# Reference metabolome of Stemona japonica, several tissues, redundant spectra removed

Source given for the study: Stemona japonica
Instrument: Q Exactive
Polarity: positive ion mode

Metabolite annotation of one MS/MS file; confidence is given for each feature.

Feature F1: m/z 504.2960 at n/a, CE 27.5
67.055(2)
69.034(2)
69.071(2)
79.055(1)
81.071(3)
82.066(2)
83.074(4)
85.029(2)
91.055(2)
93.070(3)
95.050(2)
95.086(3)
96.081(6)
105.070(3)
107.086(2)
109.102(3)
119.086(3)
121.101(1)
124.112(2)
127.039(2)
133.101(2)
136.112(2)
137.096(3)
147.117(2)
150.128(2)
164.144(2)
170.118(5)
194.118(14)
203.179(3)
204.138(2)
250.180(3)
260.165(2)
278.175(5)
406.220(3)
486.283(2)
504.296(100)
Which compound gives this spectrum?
Best ion formula, uncertain: C28H42NO7+.

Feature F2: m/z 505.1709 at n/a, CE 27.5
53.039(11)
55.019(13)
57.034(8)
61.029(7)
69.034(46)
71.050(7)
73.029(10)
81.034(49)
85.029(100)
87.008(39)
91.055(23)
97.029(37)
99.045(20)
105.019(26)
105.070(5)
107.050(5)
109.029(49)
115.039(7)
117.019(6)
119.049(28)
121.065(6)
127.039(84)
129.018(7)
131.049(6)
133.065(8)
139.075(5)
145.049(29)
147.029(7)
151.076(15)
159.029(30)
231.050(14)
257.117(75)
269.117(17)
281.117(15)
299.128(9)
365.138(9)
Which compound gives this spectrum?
Likely formula C25H28O11 ([M+H]+, ion C25H29O11+).

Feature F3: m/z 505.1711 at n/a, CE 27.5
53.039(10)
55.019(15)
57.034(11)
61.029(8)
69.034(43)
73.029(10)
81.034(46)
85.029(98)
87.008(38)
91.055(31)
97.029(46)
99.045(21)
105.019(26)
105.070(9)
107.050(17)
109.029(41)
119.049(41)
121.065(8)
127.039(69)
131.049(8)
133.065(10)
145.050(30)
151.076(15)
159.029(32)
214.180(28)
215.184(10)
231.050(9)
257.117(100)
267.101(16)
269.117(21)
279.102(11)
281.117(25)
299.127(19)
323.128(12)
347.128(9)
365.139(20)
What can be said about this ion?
Likely formula C25H28O11 ([M+H]+, ion C25H29O11+).

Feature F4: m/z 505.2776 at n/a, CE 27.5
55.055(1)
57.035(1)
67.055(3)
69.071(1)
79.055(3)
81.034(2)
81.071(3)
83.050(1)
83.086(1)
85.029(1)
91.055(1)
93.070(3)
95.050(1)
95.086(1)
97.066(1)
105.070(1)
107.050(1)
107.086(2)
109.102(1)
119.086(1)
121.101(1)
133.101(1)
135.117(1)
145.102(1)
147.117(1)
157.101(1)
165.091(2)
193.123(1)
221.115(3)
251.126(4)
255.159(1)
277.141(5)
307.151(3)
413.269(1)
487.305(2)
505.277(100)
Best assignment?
Likely formula C26H42O8 ([M+Na]+, ion C26H42NaO8+).

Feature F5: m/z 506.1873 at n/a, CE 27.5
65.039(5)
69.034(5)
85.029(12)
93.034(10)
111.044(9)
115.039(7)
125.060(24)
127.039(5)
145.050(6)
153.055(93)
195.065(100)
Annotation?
Likely formula C21H28O13 ([M+NH4]+, ion C21H32NO13+).

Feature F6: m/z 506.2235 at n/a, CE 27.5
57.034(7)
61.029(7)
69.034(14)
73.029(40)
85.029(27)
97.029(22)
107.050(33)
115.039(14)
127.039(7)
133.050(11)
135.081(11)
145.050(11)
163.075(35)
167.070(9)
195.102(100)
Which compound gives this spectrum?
Likely formula C22H32O12 ([M+NH4]+, ion C22H36NO12+). Class: Organooxygen compounds.
Ranked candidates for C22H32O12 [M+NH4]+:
C=CCc1cc(OC)c(OC2OC(COC3OCC(O)C(O)C3O)C(O)C(O)C2O)c(OC)c1 (in silico) (0.12)
not listed (0.88)

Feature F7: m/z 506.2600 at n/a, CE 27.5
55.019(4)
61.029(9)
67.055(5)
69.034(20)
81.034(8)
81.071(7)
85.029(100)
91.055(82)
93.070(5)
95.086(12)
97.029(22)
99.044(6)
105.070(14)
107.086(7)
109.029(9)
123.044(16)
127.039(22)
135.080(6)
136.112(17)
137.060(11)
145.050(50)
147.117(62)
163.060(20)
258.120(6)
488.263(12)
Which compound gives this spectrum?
Likely formula C23H36O11 ([M+NH4]+, ion C23H40NO11+).

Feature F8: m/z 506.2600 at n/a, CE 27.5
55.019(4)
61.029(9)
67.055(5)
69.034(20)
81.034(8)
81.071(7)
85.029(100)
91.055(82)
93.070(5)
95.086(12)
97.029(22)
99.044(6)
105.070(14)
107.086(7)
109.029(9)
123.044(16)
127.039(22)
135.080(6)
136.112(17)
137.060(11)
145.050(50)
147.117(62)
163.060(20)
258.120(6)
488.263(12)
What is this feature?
Likely formula C23H36O11 ([M+NH4]+, ion C23H40NO11+).

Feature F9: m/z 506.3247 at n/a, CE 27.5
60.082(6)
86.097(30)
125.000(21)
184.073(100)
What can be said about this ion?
[M+H]+ of LPC 17:2, C25H48NO7P (rule-based lipid annotation). The chain is known only by its carbons and double bonds.

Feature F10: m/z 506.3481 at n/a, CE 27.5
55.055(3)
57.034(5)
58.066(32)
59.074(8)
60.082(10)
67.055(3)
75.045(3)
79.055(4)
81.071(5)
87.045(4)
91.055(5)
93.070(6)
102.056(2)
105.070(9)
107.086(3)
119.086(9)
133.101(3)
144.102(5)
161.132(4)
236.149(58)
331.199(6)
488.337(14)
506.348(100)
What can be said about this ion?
Fragments are those of a lyso-DGTS or lyso-DGTA betaine lipid. Mass fits LDGTS 19:5, C29H47NO6, as [M+H]+. The chain is known only by its carbons and double bonds.

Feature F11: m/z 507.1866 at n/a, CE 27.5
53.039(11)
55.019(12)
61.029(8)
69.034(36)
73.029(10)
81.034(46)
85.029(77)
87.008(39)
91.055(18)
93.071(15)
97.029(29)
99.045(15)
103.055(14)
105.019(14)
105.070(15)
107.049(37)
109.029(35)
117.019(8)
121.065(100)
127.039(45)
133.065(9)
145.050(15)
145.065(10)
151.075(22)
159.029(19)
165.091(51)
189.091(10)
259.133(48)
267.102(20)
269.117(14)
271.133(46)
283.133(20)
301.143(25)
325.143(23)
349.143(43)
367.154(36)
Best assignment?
Likely formula C25H30O11 ([M+H]+, ion C25H31O11+). Class: Stilbenes.

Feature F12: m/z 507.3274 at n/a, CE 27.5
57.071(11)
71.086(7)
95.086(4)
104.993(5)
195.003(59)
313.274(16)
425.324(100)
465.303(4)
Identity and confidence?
Unknown.

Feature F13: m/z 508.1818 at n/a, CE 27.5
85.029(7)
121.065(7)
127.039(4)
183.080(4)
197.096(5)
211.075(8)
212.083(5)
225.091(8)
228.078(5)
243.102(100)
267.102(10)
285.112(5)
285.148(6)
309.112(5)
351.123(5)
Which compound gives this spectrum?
Likely formula C24H26O11 ([M+NH4]+, ion C24H30NO11+).

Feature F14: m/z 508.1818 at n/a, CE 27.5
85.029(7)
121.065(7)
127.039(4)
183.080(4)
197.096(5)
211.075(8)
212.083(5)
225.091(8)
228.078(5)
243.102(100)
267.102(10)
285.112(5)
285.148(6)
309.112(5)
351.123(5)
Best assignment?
Likely formula C24H26O11 ([M+NH4]+, ion C24H30NO11+).

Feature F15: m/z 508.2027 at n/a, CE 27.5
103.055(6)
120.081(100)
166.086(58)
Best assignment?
The ion is best explained as C21H34NO13+.

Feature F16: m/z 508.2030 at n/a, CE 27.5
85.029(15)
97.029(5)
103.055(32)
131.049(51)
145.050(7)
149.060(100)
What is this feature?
Likely formula C21H30O13 ([M+NH4]+, ion C21H34NO13+). Class: Organooxygen compounds.

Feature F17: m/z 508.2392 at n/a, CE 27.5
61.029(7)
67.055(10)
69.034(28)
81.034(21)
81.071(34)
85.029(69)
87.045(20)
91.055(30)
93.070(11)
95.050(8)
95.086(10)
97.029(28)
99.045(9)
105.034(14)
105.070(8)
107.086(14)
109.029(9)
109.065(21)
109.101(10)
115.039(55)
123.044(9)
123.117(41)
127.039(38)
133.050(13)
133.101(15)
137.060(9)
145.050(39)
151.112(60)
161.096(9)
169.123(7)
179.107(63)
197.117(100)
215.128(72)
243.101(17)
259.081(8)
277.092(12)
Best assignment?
Likely formula C22H34O12 ([M+NH4]+, ion C22H38NO12+).

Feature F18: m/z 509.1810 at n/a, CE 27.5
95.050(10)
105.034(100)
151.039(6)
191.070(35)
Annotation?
The ion is best explained as C28H29O9+.
